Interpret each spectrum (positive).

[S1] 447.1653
  149.0578 1000 "C9H9O2+"
  149.0219 438 "C8H5O3+"
  193.0851 215 "C11H13O3+"
  89.0551 177
  445.2583 105
  150.0633 97
  237.0744 97 "C12H13O5+"
  445.2242 58
  341.1022 56 "C19H17O6+"
  150.0249 46
  163.0738 45 "C10H11O2+"
  167.0330 41 "C8H7O4+"
  243.0570 39
  445.3253 31
Interpretation: Likely formula C23H26O9 ([M+H]+, ion C23H27O9+). Class: Benzene and substituted derivatives. Retention time: 3.7 min.
Possible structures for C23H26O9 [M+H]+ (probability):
  22% O=C(OCCOCCOC(=O)c1ccccc1C(=O)OCCOCCO)c1ccccc1 (in silico)
  78% other

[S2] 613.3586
  227.1275 1000
  387.2376 983 "C26H31N2O+"
  453.2506 758 "C30H33N2O2+"
  369.2282 743
  595.3480 542 "C39H45F2N2O+"
  611.3036 513
  611.3495 417
  425.2552 412
  596.3494 384
  245.1389 357
  163.1101 300 "C11H15O+"
  610.3348 292
  283.1512 269 "C16H21F2O2+"
  189.1073 218
  370.2288 216
  454.2556 192
  228.1294 175
  291.1594 163
  610.3981 156
  209.1198 144
  303.1893 144
  383.2303 141 "C24H29F2N2+"
Interpretation: Level 4: C39H46F2N2O2 | [M+H]+. Retention time: 4.1 min.

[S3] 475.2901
  187.0225 1000 "C7H7O6+"
  271.0809 989
  215.0188 794 "C8H7O7+"
  169.0121 428 "C7H5O5+"
  473.3317 255
  159.0262 250
  299.1494 216 "C15H23O6+"
  401.2200 149
  141.0188 130 "C6H5O4+"
  472.3401 129
  272.0850 119
  243.0853 103 "C11H15O6+"
  225.0750 98 "C11H13O5+"
  327.1471 80
  197.0040 79
  233.0271 62 "C8H9O8+"
  188.0289 60
  473.3813 55
  177.1179 54
  457.3380 53
  273.0871 50
  300.1558 47
Interpretation: Likely formula C24H42O9 ([M+H]+, ion C24H43O9+). Retention time: 5.1 min.
Possible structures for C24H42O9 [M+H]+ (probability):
  15% CCCCOC(=O)CC(C(=O)OCCCC)C(C(=O)OCCCC)C(O)C(=O)OCCCC (in silico)
  85% other

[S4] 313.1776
  149.0577 1000
  313.1788 469 "C18H26NaO3+ (precursor)"
  279.2647 110
  311.2612 106
  105.0332 95 "C7H5O+"
  109.0941 93
  209.1150 93
  150.0654 78
  149.1370 76
  311.1694 73
  85.0580 71
  133.0967 71
  279.2357 71
  311.1899 69
  197.1846 56
  145.0965 54
  171.1212 54
  162.0975 52
  211.1489 52 "C16H19+"
  260.8633 50
  161.0950 48 "C11H13O+"
  171.0359 48
Interpretation: [M+Na]+ of C18H26O3: Octinoxate, CCCCC(CC)COC(=O)C=Cc1ccc(OC)cc1. Class: Cinnamic acids and derivatives. This ion alone may not settle the call. Retention time: 5.2 min.

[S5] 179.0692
  161.0583 1000 "C10H9O2+"
  133.0621 159
  179.0692 148 "C10H11O3+ (precursor)"
  162.0608 45
Interpretation: The ion is C10H11O3+. Class: Cinnamic acids and derivatives. Possibly formed in the source. Retention time: 5.2 min.

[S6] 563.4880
  255.2688 1000 "C17H35O+"
  313.3096 787 "C20H41O2+"
  117.0882 530
  197.2254 488 "C14H29+"
  85.0960 402
  563.4897 288 "C32H67O7+ (precursor)"
  127.1467 287 "C9H19+"
  113.1289 240
  101.0927 212
  371.3535 195 "C23H47O3+"
  256.2738 176
  314.3152 171
  141.1614 166
  175.1311 156 "C9H19O3+"
  99.1123 138
  233.1702 95
  155.1786 80 "C11H23+"
  198.2291 72
  447.4047 70 "C26H55O5+"
  195.2102 69 "C14H27+"
  111.1132 63
  372.3494 63
Interpretation: Likely formula C32H66O7 ([M+H]+, ion C32H67O7+). Class: Organooxygen compounds. Retention time: 6.4 min.
Possible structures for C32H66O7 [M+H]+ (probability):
  19% CCCCCCCCCCCCCCOCC(C)OCC(C)OCC(C)OCC(C)OCC(C)OCC(C)O (in silico)
  81% other

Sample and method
Organism or sample type: Homo sapiens
Mass spectrometer: maXis
Material: skin
Clinical group: healthy
Dataset: DrugMetabolism
Tags: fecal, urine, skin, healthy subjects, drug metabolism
